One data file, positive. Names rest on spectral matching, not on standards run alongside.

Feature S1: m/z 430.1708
strong (>30%): 103.0391 [C4H7O3+]
medium (5-30%): 87.0442 [C4H7O2+] 89.0598 [C4H9O2+] 117.0547 [C5H9O3+] 133.0860 [C6H13O3+] 147.0653 [C6H11O4+] 285.1121 [C17H17O4+] 303.1227 [C17H19O5+] 331.1174 [C18H19O6+ loss of CH9NO4] 331.1544 349.1280 [C18H21O7+ loss of CH7NO3] 359.1118 [C19H19O7+ loss of H9NO3] 359.1496 367.1386 [C18H23O8+ loss of CH5NO2] 377.1226 [C19H21O8+ loss of 2 H2O + NH3] 377.1607 395.1332 [C19H23O9+ loss of H2O + NH3] 413.1427
Which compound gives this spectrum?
Ion C19H28NO10+, likely [M+NH4]+ of C19H24O10; structure open. Retention time: 259 s.

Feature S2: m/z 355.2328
strong (>30%): 89.0598 [C4H9O2+] 99.0805 [C6H11O+] 133.0860 [C6H13O3+] 143.1068 [C8H15O2+]
medium (5-30%): 81.0701 [C6H9+] 87.0442 [C4H7O2+] 101.0598 [C5H9O2+] 107.0703 [C4H11O3+] 151.0965 [C6H15O4+] 177.1125 [C8H17O4+] 187.1333 [C10H19O3+] 195.1227 [C8H19O5+] 245.1172 291.1244 320.1172 337.1269 355.2345 [C16H35O8+ precursor]
weak (<5%): 273.1133
Best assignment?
Ion C16H35O8+, likely [M+H]+ of C16H34O8; structure open. Retention time: 268 s.

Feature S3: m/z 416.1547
strong (>30%): 89.0598 [C4H9O2+] 103.0390 [C4H7O3+] 133.0860 [C6H13O3+] 317.1021 [C17H17O6+ loss of CH9NO4] 317.1389 335.1127 [C17H19O7+ loss of CH7NO3] 335.1494 345.1338 353.1231 [C17H21O8+ loss of CH5NO2] 363.1069 [C18H19O8+ loss of 2 H2O + NH3] 363.1451 381.1174 [C18H21O9+ loss of H2O + NH3] 381.1562
medium (5-30%): 117.0547 [C5H9O3+] 289.1074 [C16H17O5+] 299.1281 307.1180 [C16H19O6+] 399.1204
What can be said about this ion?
Ion C18H26NO10+, likely [M+NH4]+ of C18H22O10; structure open. Retention time: 246 s.

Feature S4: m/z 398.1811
strong (>30%): 299.1282 [C18H19O4+ loss of CH9NO4] 317.1022 [C17H17O6+ loss of C2H11NO2] 317.1386 [C18H21O5+ loss of CH7NO3] 335.1127 [C17H19O7+ loss of C2H9NO] 335.1498 [C18H23O6+ loss of CH5NO2] 345.1337 [C19H21O6+ loss of 2 H2O + NH3] 363.1069 363.1449 [C19H23O7+ loss of H2O + NH3] 381.1173 381.1559
medium (5-30%): 229.1227 [C15H17O2+] 257.1176 [C16H17O3+] 271.1331 [C17H19O3+] 275.1281 [C16H19O4+] 289.1441 [C17H21O4+] 327.1229 [C19H19O5+ loss of H9NO3] 345.1708 398.1813 [C19H28NO8+ precursor]
Best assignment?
Ion C19H28NO8+, likely [M+NH4]+ of C19H24O8; structure open. Retention time: 261 s.

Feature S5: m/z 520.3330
strong (>30%): 89.0598 [C4H9O2+ (*CCOCCO)] 133.0860 [C6H13O3+ (*CCOCCOCCO)]
medium (5-30%): 87.0442 [C4H7O2+] 177.1123 [C8H17O4+ (*CCOCCOCCOCCO)] 503.3069 [C22H47O12+ loss of NH3]
weak (<5%): 131.0703 [C6H11O3+]
What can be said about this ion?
[M+NH4]+ of undecaethylene glycol (C22H46O12); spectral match. C(COCCOCCOCCOCCOCCOCCOCCOCCOCCO)OCCO Regioisomers cannot be ruled out by MS2. Belongs to Organooxygen compounds. Retention time: 262 s.

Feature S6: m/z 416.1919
strong (>30%): 89.0598 [C4H9O2+] 117.0547 [C5H9O3+] 133.0860 [C6H13O3+]
medium (5-30%): 87.0442 [C4H7O2+] 177.1123 [C8H17O4+] 289.1074 [C16H17O5+] 299.1281 [C18H19O4+] 317.1018 [C17H17O6+ loss of C2H13NO3] 317.1389 [C18H21O5+ loss of CH9NO4] 335.1127 [C17H19O7+ loss of C2H11NO2] 335.1496 [C18H23O6+ loss of CH7NO3] 345.1338 [C19H21O6+ loss of H9NO3] 353.1235 [C17H21O8+ loss of C2H9NO] 363.1068 363.1447 [C19H23O7+ loss of 2 H2O + NH3] 381.1173 381.1558 [C19H25O8+ loss of H2O + NH3] 399.2635
Annotation?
Ion C19H30NO9+, likely [M+NH4]+ of C19H26O9; structure open. Retention time: 269 s.

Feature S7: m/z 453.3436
strong (>30%): 100.1121 [C6H14N+] 209.1650 [C12H21N2O+] 435.3332 [C24H43N4O3+ loss of H2O] 453.3438 [C24H45N4O4+ precursor]
medium (5-30%): 182.1541 [C11H20NO+] 210.1490 [C12H20NO2+] 226.1915 [C12H24N3O+] 326.2804 [C18H36N3O2+] 336.2282 [C18H30N3O3+]
weak (<5%): 83.0857 [C6H11+] 111.0441 [C6H7O2+] 127.0866 [C6H11N2O+] 128.0707 [C6H10NO2+] 139.0865 [C7H11N2O+] 140.0707 [C7H10NO2+] 227.1752 [C12H23N2O2+] 228.1596 [C12H22NO3+] 417.3226 [C24H41N4O2+ loss of 2 H2O]
Identity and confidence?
The ion is C24H45N4O4+. Class: Lactams. Retention time: 276 s.

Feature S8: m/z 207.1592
strong (>30%): 117.0911 [C6H13O2+ loss of C4H10O2] 131.1067 [C7H15O2+ loss of C3H8O2]
medium (5-30%): 81.0701 [C6H9+] 99.0804 [C6H11O+] 105.0700 [C8H9+] 119.0855 [C9H11+ loss of CH12O4] 132.0444 133.1012 147.0557 147.0804 149.0235 149.0962 161.0961 176.0709 189.0546 189.0900 190.0323 190.0862
What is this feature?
Ion C10H23O4+, likely [M+H]+ of C10H22O4; structure open. Class: Organooxygen compounds. Retention time: 274 s.

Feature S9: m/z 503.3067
strong (>30%): 89.0599 [C4H9O2+ (*CCOCCO)] 133.0861 [C6H13O3+ (*CCOCCOCCO)]
medium (5-30%): 87.0443 [C4H7O2+] 177.1125 [C8H17O4+ (*CCOCCOCCOCCO)]
weak (<5%): 103.0392 131.0703 [C6H11O3+]
Identity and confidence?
[M+H]+ of undecaethylene glycol (C22H46O12); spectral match. OCCOCCOCCOCCOCCOCCOCCOCCOCCOCCOCCO. (Organic oxygen compounds > Organooxygen compounds). Retention time: 259 s.

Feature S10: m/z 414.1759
strong (>30%): 89.0598 [C4H9O2+] 99.0441 [C5H7O2+] 115.0754 [C6H11O2+] 133.0860 [C6H13O3+] 315.1229 [C18H19O5+ loss of CH9NO4] 333.1334 [C18H21O6+ loss of CH7NO3] 351.1444 [C18H23O7+ loss of CH5NO2] 361.1282 [C19H21O7+ loss of 2 H2O + NH3] 379.1391 [C19H23O8+ loss of H2O + NH3] 397.1484
medium (5-30%): 87.0442 [C4H7O2+] 287.1281 [C17H19O4+] 305.1387 [C17H21O5+] 333.1704 343.1175 [C19H19O6+ loss of H9NO3] 343.1547 361.1659 379.1771
Annotation?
Ion C19H28NO9+, likely [M+NH4]+ of C19H24O9; structure open. Retention time: 277 s.

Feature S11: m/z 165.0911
strong (>30%): 119.0856 [C9H11+ loss of CH2O2] 147.0805 [C10H11O+ loss of H2O]
medium (5-30%): 91.0542 [C7H7+ loss of C3H6O2] 165.0910 [C10H13O2+ precursor]
weak (<5%): 117.0699 137.0961
Identity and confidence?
The ion is C10H13O2+. Retention time: 250 s.

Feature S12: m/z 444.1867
strong (>30%): 89.0599 [C4H9O2+] 97.0285 [C5H5O2+] 99.0442 [C5H7O2+] 101.0598 [C5H9O2+] 111.0441 [C6H7O2+] 141.0549 [C7H9O3+] 173.0810 [C8H13O4+] 299.1281 [C18H19O4+] 303.1233 [C17H19O5+] 317.1390 [C18H21O5+] 345.1339 [C19H21O6+ loss of CH9NO4] 363.1068 [C18H19O8+ loss of C2H11NO2] 363.1447 [C19H23O7+ loss of CH7NO3] 373.1284 [C20H21O7+ loss of H9NO3] 381.1557 [C19H25O8+ loss of CH5NO2] 391.1393 [C20H23O8+ loss of 2 H2O + NH3] 409.1497 [C20H25O9+ loss of H2O + NH3] 427.1670
Annotation?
The ion is C20H30NO10+. Retention time: 257 s.

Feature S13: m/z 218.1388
strong (>30%): 155.1067 [C9H15O2+ loss of CH5NO2]
medium (5-30%): 95.0856 [C7H11+] 97.0648 [C6H9O+] 113.0961 [C7H13O+] 115.0754 [C6H11O2+] 201.1122 [C10H17O4+ loss of NH3]
weak (<5%): 143.0704 [C7H11O3+ loss of C3H9NO] 151.0755 [C9H11O2+ loss of CH9NO2] 169.0859 [C9H13O3+ loss of CH7NO]
Which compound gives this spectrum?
The ion is C10H20NO4+. Retention time: 268 s.

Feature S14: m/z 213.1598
strong (>30%): 129.1022 [C6H13N2O+ loss of C5H8O]
medium (5-30%): 84.0809 [C5H10N+] 94.0651 [C6H8N+] 95.0684 119.0604 120.0639 195.1496 [C11H19N2O+ loss of H2O] 196.0951
weak (<5%): 85.0649 [C5H9O+] 213.1600 [C11H21N2O2+ precursor]
What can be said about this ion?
Ion C11H21N2O2+, likely [M+H]+ of C11H20N2O2; structure open. Retention time: 274 s.
Candidates for C11H22N2O3 [M+H-H2O]+, with the chance of each: 0.06 6-amino-2-(3-methylbutanoylamino)hexanoic acid, CC(C)CC(=O)NC(CCCCN)C(=O)O; 0.04 Lys-C5:0, CCCCC(=O)NC(CCCCN)C(=O)O (in silico); 0.90 none of these

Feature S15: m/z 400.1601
strong (>30%): 103.0390 [C4H7O3+]
medium (5-30%): 87.0442 [C4H7O2+] 89.0598 [C4H9O2+] 131.0704 [C6H11O3+] 133.0860 [C6H13O3+] 147.0654 [C6H11O4+] 273.1128 [C16H17O4+] 301.1076 [C17H17O5+ loss of CH9NO4] 301.1440 307.1756 319.1182 [C17H19O6+ loss of CH7NO3] 329.1391 337.1281 [C17H21O7+ loss of CH5NO2] 347.1129 [C18H19O7+ loss of 2 H2O + NH3] 347.1500 365.1237 [C18H21O8+ loss of H2O + NH3] 365.1615 383.1345 [C18H23O9+ loss of NH3]
Identity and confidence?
Ion C18H26NO9+, likely [M+NH4]+ of C18H22O9; structure open. Retention time: 252 s.

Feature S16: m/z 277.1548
strong (>30%): 232.1334 [C14H18NO2+ loss of CH3NO] 277.1550 [C15H21N2O3+ precursor]
medium (5-30%): 120.0808 [C8H10N+] 130.0864 [C6H12NO2+] 147.1169 [C11H15+] 157.0761 [C10H9N2+] 161.1326 [C12H17+] 176.1434 [C12H18N+] 189.1274 [C13H17O+ loss of C2H4N2O2] 190.1228 [C12H16NO+ loss of C3H5NO2] 204.1385 [C13H18NO+ loss of C2H3NO2] 245.1289 [C14H17N2O2+ loss of CH4O] 259.1430
weak (<5%): 109.0649 [C7H9O+] 121.0648 [C8H9O+] 133.1011 [C10H13+] 159.1171 [C12H15+] 259.1060
Identity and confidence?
Ion C15H21N2O3+, likely [M+H]+ of C15H20N2O3; structure open. Retention time: 267 s.

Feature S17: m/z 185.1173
strong (>30%): 79.0545 [C6H7+] 85.0650 [C5H9O+] 107.0492 [C7H7O+ loss of C3H10O2] 107.0856 [C8H11+ loss of C2H6O3] 109.0649 [C7H9O+ loss of C3H8O2] 121.1012 [C9H13+ loss of CH2O2 + H2O] 125.0962 [C8H13O+ loss of C2H4O2] 135.0441 149.0963 [C10H13O+ loss of 2 H2O] 167.1068 [C10H15O2+ loss of H2O]
medium (5-30%): 81.0701 [C6H9+] 93.0700 [C7H9+ loss of C3H8O3] 95.0856 [C7H11+ loss of C3H6O3] 97.1013 [C7H13+ loss of C3H4O3] 123.0805 [C8H11O+ loss of C2H6O2] 125.0598 [C7H9O2+ loss of C3H8O] 131.0856 [C10H11+ loss of 3 H2O] 153.0547
What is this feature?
Ion C10H17O3+, likely [M+H]+ of C10H16O3; structure open. Retention time: 255 s.
Candidates for C10H16O3 [M+H]+, with the chance of each: 0.14 3-isopropenyl-6-oxoheptanoic acid, C=C(C)C(CCC(C)=O)CC(=O)O; 0.86 none of these

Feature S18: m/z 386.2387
strong (>30%): 89.0598 [C4H9O2+] 103.0390 [C4H7O3+] 133.0860 [C6H13O3+]
medium (5-30%): 87.0442 [C4H7O2+] 99.0441 [C5H7O2+] 117.0547 [C5H9O3+] 127.0754 [C7H11O2+] 147.0654 [C6H11O4+] 157.0862 [C8H13O3+] 287.1284 305.1027 305.1393 315.1234 323.1132 333.1343 351.1074 351.1449 369.1558
What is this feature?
Ion C16H36NO9+, likely [M+NH4]+ of C16H32O9; structure open. Retention time: 268 s.

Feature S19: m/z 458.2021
strong (>30%): 299.1282 [C18H19O4+] 313.1437 [C19H21O4+] 331.1176 [C18H19O6+] 331.1544 [C19H23O5+] 341.1385 [C20H21O5+] 345.1337 [C19H21O6+] 349.1279 [C18H21O7+] 359.1119 [C19H19O7+ loss of C2H13NO3] 359.1498 [C20H23O6+ loss of CH9NO4] 377.1226 [C19H21O8+ loss of C2H11NO2] 377.1605 [C20H25O7+ loss of CH7NO3] 387.1451 [C21H23O7+ loss of H9NO3] 395.1293 405.1161 405.1553 [C21H25O8+ loss of 2 H2O + NH3] 423.1265 423.1671 441.1298
What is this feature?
The ion is C21H32NO10+. Retention time: 269 s.

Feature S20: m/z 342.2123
strong (>30%): 103.0390 [C4H7O3+]
medium (5-30%): 86.0966 87.0442 [C4H7O2+] 89.0598 [C4H9O2+] 99.0441 [C5H7O2+] 116.0707 117.0547 [C5H9O3+] 133.0860 [C6H13O3+] 147.0654 [C6H11O4+] 163.0969 [C7H15O4+] 261.1127 279.1236 289.1078 307.1186 325.1294 325.1903
weak (<5%): 157.0862 [C8H13O3+] 324.1508
What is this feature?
Ion C14H32NO8+, likely [M+NH4]+ of C14H28O8; structure open. Retention time: 252 s.

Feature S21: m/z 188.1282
strong (>30%): 83.0857 [C6H11+] 111.0805 [C7H11O+ loss of C2H7NO2] 125.0962 [C8H13O+ loss of CH5NO2] 153.0911 [C9H13O2+ loss of H2O + NH3]
medium (5-30%): 93.0700 [C7H9+ loss of C2H9NO3] 107.0856 [C8H11+ loss of CH7NO3] 114.0914 171.1016 [C9H15O3+ loss of NH3]
What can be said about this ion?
The ion is C9H18NO3+. Class: Lactones. Retention time: 261 s.

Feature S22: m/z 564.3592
strong (>30%): 89.0599 [C4H9O2+] 133.0860 [C6H13O3+]
medium (5-30%): 87.0442 [C4H7O2+] 177.1123 [C8H17O4+] 212.1184 547.3323 [C24H51O13+ loss of NH3]
weak (<5%): 131.0704 [C6H11O3+]
Which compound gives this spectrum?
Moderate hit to dodecaethylene glycol, OCCOCCOCCOCCOCCOCCOCCOCCOCCOCCOCCOCCO; C24H50O13 as [M+NH4]+. The formula is firmer than the structure. Retention time: 273 s.

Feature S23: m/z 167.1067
strong (>30%): 81.0701 [C6H9+ loss of C4H6O2] 85.0649 [C5H9O+ loss of C5H6O] 107.0856 [C8H11+ loss of C2H4O2] 109.0649 [C7H9O+ loss of C3H6O] 121.1013 [C9H13+ loss of CH2O2] 123.0805 [C8H11O+ loss of C2H4O] 125.0962 [C8H13O+ loss of C2H2O] 131.0856 [C10H11+ loss of 2 H2O] 149.0963 [C10H13O+ loss of H2O] 167.1068 [C10H15O2+ precursor]
medium (5-30%): 79.0545 [C6H7+ loss of C4H8O2] 84.9599 91.0543 [C7H7+ loss of C3H8O2] 93.0700 [C7H9+ loss of C3H6O2] 95.0856 [C7H11+ loss of C3H4O2] 97.1013 [C7H13+ loss of C3H2O2] 105.0700 [C8H9+ loss of C2H6O2] 107.0493 [C7H7O+ loss of C3H8O]
What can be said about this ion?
The ion is C10H15O2+. Retention time: 248 s.

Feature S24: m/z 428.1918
strong (>30%): 283.1332 [C18H19O3+] 287.1284 [C17H19O4+] 301.1075 [C17H17O5+] 301.1439 [C18H21O4+] 311.1282 [C19H19O4+] 319.1180 [C17H19O6+] 329.1019 [C18H17O6+ loss of C2H13NO3] 329.1389 [C19H21O5+ loss of CH9NO4] 347.1125 [C18H19O7+ loss of C2H11NO2] 347.1498 [C19H23O6+ loss of CH7NO3] 357.1338 [C20H21O6+ loss of H9NO3] 365.1231 [C18H21O8+ loss of C2H9NO] 375.1064 375.1449 [C20H23O7+ loss of 2 H2O + NH3] 393.1169 393.1559 [C20H25O8+ loss of H2O + NH3] 411.1286 411.1769
Best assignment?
Ion C20H30NO9+, likely [M+NH4]+ of C20H26O9; structure open. Retention time: 259 s.

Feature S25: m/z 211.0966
strong (>30%): 147.0804 [C10H11O+ loss of CH2O2 + H2O] 165.0909 [C10H13O2+ loss of CH2O2]
medium (5-30%): 119.0855 [C9H11+ loss of C2H4O4] 137.0597 [C8H9O2+ loss of C3H6O2] 153.0909 [C9H13O2+ loss of C2H2O2]
weak (<5%): 91.0542 [C7H7+] 99.0440 109.1012 [C8H13+] 137.0960
Identity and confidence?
The ion is C11H15O4+. Retention time: 256 s.

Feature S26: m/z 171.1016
strong (>30%): 83.0857 [C6H11+ loss of C3H4O3] 93.0700 [C7H9+ loss of C2H6O3] 107.0856 [C8H11+ loss of CH2O2 + H2O] 111.0805 [C7H11O+ loss of C2H4O2] 125.0962 [C8H13O+ loss of CH2O2]
medium (5-30%): 83.0494 [C5H7O+ loss of C4H8O2] 97.0649 [C6H9O+ loss of C3H6O2] 100.1121 153.0912 [C9H13O2+ loss of H2O]
weak (<5%): 79.0545 81.0701 95.0492 111.0443 135.0804 171.1014 [C9H15O3+ precursor]
What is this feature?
The ion is C9H15O3+. Class: Lactones. Possibly an in-source product of S21. Retention time: 263 s.

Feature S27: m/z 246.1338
strong (>30%): 147.0804 [C10H11O+ loss of CH9NO4] 165.0911 [C10H13O2+ loss of CH7NO3] 193.0860 [C11H13O3+ loss of 2 H2O + NH3] 211.0966 [C11H15O4+ loss of H2O + NH3]
weak (<5%): 119.0856 153.0911 [C9H13O2+ loss of C2H7NO3] 175.0753 211.1324
Which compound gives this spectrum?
Ion C11H20NO5+, likely [M+NH4]+ of C11H16O5; structure open. Retention time: 249 s.

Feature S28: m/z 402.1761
strong (>30%): 275.1282 [C16H19O4+] 303.1229 [C17H19O5+ loss of CH9NO4] 321.1336 [C17H21O6+ loss of CH7NO3] 331.1178 [C18H19O6+ loss of H9NO3] 339.1444 [C17H23O7+ loss of CH5NO2] 349.1282 [C18H21O7+ loss of 2 H2O + NH3] 367.1012 367.1392 [C18H23O8+ loss of H2O + NH3] 385.1500 [C18H25O9+ loss of NH3]
medium (5-30%): 243.1018 [C15H15O3+] 257.1173 [C16H17O3+] 261.1126 [C15H17O4+] 285.1126 [C17H17O4+] 289.1073 [C16H17O5+] 307.1180 [C16H19O6+ loss of C2H9NO3] 321.0966 [C16H17O7+ loss of C2H11NO2] 339.1071 [C16H19O8+ loss of C2H9NO] 349.1655
Annotation?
Ion C18H28NO9+, likely [M+NH4]+ of C18H24O9; structure open. Retention time: 265 s.

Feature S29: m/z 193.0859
strong (>30%): 119.0856 [C9H11+ loss of C2H2O3] 147.0805 [C10H11O+ loss of CH2O2]
medium (5-30%): 91.0543 [C7H7+] 109.1012 [C8H13+ loss of C3O3] 137.0598 [C8H9O2+ loss of C3H4O] 165.0911 [C10H13O2+ loss of CO]
weak (<5%): 117.0699 137.0961
Annotation?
The ion is C11H13O3+. Co-elutes with S27, which gives this ion as a fragment: possibly formed in the source. Retention time: 250 s.

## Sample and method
Source given for the study: environmental samples
Acquired on: Q Exactive
Study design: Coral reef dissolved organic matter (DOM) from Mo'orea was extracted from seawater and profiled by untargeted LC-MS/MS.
Material: seawater DOM (PPL extract)
Method: Q Exactive LC-MS/MS, PPL extract
Setting: coral reef, Mo'orea
Project: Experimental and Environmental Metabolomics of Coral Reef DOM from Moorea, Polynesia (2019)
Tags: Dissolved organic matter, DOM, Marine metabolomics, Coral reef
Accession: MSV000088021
